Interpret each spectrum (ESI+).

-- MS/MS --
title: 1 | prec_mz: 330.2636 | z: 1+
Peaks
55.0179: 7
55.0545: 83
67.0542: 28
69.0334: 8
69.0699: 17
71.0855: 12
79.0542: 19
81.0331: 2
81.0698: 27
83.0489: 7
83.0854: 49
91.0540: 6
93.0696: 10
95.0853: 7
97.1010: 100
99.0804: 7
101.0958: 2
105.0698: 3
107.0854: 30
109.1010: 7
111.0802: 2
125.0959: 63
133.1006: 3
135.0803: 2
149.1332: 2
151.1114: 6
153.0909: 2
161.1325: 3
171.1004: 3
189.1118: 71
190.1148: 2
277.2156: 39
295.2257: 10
Fragments: 277.2156 C18H29O2+, 189.1118 C9H17O4+, 125.0959 C8H13O+, 97.1010 C7H13+, 83.0854 C6H11+, 55.0545 C4H7+. Composition C18H36NO4+; not identified further. CE 27.5.

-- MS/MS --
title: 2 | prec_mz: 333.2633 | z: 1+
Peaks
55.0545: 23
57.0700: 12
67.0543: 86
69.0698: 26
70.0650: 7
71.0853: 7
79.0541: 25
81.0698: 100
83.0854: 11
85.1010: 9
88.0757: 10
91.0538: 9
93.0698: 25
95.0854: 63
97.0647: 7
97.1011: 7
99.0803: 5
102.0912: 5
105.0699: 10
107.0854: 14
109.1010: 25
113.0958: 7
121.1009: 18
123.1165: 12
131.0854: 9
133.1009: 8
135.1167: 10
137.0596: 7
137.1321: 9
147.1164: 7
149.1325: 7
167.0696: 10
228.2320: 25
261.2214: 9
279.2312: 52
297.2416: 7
Peaks explained: 279.2312 C18H31O2+, 109.1010 C8H13+, 95.0854 C7H11+, 81.0698 C6H9+, 69.0698 C5H9+, 67.0543 C5H7+. Likely formula C18H36O5 ([M+H]+, ion C18H37O5+). CE 27.5.
Structure candidates for C18H36O5 [M+H]+, most likely first: CCCCCC(O)C(O)CC(O)CCCCCCCCC(=O)O (in silico) (0.05) | 9,10,13-trihydroxystearic acid, CCCCCC(O)CCC(O)C(O)CCCCCCCC(=O)O (0.04) | 9,12,13-trihydroxyoctadecanoic acid, CCCCCC(O)C(O)CCC(O)CCCCCCCC(=O)O (in silico) (0.03) | other (0.88)

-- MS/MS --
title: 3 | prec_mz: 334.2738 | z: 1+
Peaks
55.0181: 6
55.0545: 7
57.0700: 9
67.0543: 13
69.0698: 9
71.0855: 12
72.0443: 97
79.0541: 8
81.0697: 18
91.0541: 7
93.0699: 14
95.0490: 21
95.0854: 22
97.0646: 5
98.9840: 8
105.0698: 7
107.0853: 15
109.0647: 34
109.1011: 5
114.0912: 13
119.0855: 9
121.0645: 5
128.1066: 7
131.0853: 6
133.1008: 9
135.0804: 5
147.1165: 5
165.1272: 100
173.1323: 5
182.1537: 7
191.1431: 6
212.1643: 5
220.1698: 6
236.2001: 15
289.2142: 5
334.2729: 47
Main product ions: 165.1272 C11H17O+, 72.0443 C3H6NO+. Composition C21H36NO2+; not identified further. CE 27.5.

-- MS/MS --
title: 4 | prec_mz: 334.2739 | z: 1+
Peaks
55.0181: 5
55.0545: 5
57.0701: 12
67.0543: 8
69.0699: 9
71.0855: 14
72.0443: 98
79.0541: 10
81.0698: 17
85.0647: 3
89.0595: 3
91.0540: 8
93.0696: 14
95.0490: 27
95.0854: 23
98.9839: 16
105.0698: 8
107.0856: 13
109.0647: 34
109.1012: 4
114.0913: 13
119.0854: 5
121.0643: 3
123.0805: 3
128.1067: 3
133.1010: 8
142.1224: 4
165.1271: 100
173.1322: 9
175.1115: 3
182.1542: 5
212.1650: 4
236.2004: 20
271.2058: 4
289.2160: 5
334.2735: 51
Peaks explained: 236.2004 C15H26NO+, 165.1271 C11H17O+, 109.0647 C7H9O+, 95.0854 C7H11+, 95.0490 C6H7O+, 72.0443 C3H6NO+. Composition C21H36NO2+; not identified further. CE 27.5.

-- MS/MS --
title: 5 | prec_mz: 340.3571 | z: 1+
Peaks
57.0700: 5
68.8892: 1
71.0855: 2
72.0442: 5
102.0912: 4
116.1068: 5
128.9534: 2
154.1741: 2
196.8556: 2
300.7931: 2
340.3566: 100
Fragments: 116.1068 C6H14NO+, 102.0912 C5H12NO+, 72.0442 C3H6NO+, 57.0700 C4H9+. Likely formula C22H45NO ([M+H]+, ion C22H46NO+). CE 27.5.
Structure candidates for C22H45NO [M+H]+, most likely first: N,N-dimethylicosanamide, CCCCCCCCCCCCCCCCCCCC(=O)N(C)C (0.47) | other (0.53)

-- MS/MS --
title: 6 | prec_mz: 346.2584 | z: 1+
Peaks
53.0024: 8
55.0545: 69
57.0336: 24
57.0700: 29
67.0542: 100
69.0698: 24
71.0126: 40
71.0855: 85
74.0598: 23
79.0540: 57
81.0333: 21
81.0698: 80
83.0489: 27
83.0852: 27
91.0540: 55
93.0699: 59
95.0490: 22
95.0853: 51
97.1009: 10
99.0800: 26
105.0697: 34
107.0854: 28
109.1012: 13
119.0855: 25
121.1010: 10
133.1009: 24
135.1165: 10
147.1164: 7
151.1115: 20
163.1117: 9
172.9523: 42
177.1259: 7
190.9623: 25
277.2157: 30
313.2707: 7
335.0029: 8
Assigned ions: 81.0698 C6H9+, 71.0855 C5H11+, 67.0542 C5H7+. Composition C18H36NO5+; not identified further. CE 27.5.

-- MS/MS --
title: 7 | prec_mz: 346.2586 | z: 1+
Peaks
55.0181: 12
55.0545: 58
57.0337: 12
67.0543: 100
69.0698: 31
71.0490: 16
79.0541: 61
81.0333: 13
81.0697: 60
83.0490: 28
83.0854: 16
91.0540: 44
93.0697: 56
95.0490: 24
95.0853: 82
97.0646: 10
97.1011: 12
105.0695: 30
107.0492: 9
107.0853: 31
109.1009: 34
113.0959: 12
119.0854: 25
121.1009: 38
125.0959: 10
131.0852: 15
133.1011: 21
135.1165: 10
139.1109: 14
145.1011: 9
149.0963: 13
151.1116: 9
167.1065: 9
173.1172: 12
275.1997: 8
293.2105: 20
Fragment formulas: 95.0853 C7H11+, 93.0697 C7H9+, 81.0697 C6H9+, 79.0541 C6H7+, 67.0543 C5H7+, 55.0545 C4H7+. Composition C18H36NO5+; not identified further. CE 27.5.

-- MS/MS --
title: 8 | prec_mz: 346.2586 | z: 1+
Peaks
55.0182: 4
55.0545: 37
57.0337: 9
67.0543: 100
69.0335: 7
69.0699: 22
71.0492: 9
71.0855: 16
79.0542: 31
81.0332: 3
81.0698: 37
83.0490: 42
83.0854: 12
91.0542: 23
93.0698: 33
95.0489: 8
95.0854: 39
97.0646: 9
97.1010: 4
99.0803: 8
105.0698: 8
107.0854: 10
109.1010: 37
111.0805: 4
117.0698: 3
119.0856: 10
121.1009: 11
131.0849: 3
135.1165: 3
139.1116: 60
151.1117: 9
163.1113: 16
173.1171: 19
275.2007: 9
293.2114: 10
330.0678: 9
Main product ions: 139.1116 C9H15O+, 67.0543 C5H7+. Composition C18H36NO5+; not identified further. CE 27.5.

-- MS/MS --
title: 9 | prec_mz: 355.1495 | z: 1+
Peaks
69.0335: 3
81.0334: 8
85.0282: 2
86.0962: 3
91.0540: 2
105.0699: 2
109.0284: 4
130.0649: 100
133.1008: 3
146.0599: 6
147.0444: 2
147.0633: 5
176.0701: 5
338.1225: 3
Assigned ions: 176.0701 C10H10NO2+, 146.0599 C9H8NO+, 130.0649 C9H8N+, 109.0284 C6H5O2+, 81.0334 C5H5O+. Likely formula C16H19NO7 ([M+NH4]+, ion C16H23N2O7+). CE 27.5.
Structure candidates for C16H19NO7 [M+NH4]+, most likely first: 1-DL-(Indole-3-acetyl)-myo-inositol, O=C(Cc1c[nH]c2ccccc12)OC1C(O)C(O)C(O)C(O)C1O (0.48) | Iaa-glucose, O=C(Cc1c[nH]c2ccccc12)OC1OC(CO)C(O)C(O)C1O (0.03) | other (0.49)

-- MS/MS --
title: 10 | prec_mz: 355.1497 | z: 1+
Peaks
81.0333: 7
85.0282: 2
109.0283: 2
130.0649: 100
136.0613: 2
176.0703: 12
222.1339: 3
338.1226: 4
Peaks explained: 176.0703 C10H10NO2+, 130.0649 C9H8N+, 81.0333 C5H5O+. Likely formula C16H19NO7 ([M+NH4]+, ion C16H23N2O7+). Likely class: Indoles and derivatives. CE 27.5.
Structure candidates for C16H19NO7 [M+NH4]+, most likely first: 1-DL-(Indole-3-acetyl)-myo-inositol, O=C(Cc1c[nH]c2ccccc12)OC1C(O)C(O)C(O)C(O)C1O (0.48) | Iaa-glucose, O=C(Cc1c[nH]c2ccccc12)OC1OC(CO)C(O)C(O)C1O (0.03) | other (0.49)

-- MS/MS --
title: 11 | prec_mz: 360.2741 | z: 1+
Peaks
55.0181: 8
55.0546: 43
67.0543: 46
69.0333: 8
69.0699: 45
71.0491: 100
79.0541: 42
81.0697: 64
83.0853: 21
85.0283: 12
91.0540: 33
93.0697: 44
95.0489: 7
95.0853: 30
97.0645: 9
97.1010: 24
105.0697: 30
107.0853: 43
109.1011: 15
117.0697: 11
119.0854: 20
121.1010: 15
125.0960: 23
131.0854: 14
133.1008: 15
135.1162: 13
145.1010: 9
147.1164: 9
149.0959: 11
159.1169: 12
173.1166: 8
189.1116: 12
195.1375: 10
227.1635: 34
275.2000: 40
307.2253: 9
Peaks explained: 81.0697 C6H9+, 71.0491 C4H7O+. Likely formula C19H34O5 ([M+NH4]+, ion C19H38NO5+). Likely class: Fatty Acyls. CE 27.5.

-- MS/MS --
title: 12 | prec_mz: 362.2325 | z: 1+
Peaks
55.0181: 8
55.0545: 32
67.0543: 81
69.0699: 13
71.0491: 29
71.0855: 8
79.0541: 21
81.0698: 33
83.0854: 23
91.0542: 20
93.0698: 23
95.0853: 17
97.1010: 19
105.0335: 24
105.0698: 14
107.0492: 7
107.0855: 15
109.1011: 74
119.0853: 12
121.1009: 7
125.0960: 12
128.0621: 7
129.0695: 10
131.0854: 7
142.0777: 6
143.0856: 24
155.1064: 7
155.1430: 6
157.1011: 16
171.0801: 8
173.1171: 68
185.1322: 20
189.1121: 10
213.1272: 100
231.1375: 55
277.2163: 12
Fragment formulas: 213.1272 C15H17O+, 67.0543 C5H7+. Composition C21H32NO4+; not identified further. CE 27.5.

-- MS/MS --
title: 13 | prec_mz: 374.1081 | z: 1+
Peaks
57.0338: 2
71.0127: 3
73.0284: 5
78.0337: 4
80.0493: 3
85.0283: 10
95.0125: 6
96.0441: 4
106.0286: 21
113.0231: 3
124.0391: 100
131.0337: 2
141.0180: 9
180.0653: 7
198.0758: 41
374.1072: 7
Fragment formulas: 198.0758 C9H12NO4+, 124.0391 C6H6NO2+, 106.0286 C6H4NO+. Composition C15H20NO10+; not identified further. Likely class: Organooxygen compounds. CE 27.5.

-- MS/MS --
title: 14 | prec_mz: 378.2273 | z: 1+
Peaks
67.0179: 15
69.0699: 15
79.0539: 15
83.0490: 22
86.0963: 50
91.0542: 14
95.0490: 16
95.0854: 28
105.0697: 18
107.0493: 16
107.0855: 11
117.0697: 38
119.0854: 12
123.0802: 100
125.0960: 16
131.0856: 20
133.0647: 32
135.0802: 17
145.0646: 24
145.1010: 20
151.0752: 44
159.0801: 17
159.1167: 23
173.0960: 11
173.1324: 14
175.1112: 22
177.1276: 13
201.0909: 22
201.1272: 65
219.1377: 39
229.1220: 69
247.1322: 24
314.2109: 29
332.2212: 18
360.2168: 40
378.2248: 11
Main product ions: 229.1220 C15H17O2+, 201.1272 C14H17O+, 123.0802 C8H11O+, 86.0963 C5H12N+. Likely formula C21H31NO5 ([M+H]+, ion C21H32NO5+). CE 27.5.

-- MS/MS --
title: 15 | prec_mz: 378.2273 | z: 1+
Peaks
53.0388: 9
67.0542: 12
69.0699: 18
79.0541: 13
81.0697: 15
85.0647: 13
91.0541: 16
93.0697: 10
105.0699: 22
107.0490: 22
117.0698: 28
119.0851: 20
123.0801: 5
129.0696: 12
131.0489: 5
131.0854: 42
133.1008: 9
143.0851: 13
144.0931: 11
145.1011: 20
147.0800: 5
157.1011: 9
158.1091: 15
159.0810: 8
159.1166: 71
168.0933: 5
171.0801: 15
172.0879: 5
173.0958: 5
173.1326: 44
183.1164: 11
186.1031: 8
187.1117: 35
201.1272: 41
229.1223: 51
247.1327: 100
Fragments: 247.1327 C15H19O3+, 229.1223 C15H17O2+, 173.1326 C13H17+, 159.1166 C12H15+. Composition C21H32NO5+; not identified further. CE 27.5.

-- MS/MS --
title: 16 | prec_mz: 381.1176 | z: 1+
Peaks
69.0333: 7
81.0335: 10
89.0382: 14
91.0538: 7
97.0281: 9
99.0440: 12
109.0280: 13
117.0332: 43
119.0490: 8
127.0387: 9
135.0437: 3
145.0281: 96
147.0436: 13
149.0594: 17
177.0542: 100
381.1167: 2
Fragment formulas: 177.0542 C10H9O3+, 149.0594 C9H9O2+, 145.0281 C9H5O2+, 117.0332 C8H5O+. Composition C18H21O9+; not identified further. Likely class: Cinnamic acids and derivatives. CE 27.5.

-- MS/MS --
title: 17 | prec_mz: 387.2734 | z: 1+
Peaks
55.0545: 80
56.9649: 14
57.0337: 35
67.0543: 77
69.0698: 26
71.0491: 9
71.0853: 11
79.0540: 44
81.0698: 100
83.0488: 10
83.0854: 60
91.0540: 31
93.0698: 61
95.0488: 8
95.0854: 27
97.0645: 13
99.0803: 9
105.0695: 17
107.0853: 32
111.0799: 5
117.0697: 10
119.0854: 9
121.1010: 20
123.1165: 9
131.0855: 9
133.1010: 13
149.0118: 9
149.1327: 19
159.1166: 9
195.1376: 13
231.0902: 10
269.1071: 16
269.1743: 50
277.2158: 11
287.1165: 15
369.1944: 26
Assigned ions: 81.0698 C6H9+, 55.0545 C4H7+. Likely formula C21H38O6 ([M+H]+, ion C21H39O6+). CE 27.5.

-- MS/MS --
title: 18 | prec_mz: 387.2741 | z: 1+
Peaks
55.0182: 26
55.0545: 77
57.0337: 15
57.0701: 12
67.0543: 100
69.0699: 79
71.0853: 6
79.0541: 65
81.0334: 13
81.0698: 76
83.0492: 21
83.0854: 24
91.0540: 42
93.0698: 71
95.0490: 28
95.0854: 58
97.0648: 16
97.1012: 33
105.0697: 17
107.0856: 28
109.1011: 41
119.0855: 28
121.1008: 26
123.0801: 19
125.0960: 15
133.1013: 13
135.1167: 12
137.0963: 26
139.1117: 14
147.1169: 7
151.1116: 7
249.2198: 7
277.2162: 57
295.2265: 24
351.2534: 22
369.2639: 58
Fragments: 69.0699 C5H9+, 67.0543 C5H7+. Likely formula C21H38O6 ([M+H]+, ion C21H39O6+). CE 27.5.

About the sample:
Organism listed for the study: Zea mays
MS platform: Q Exactive
Project: Reference metabolome of Zea mays, several tissues, redundant spectra removed
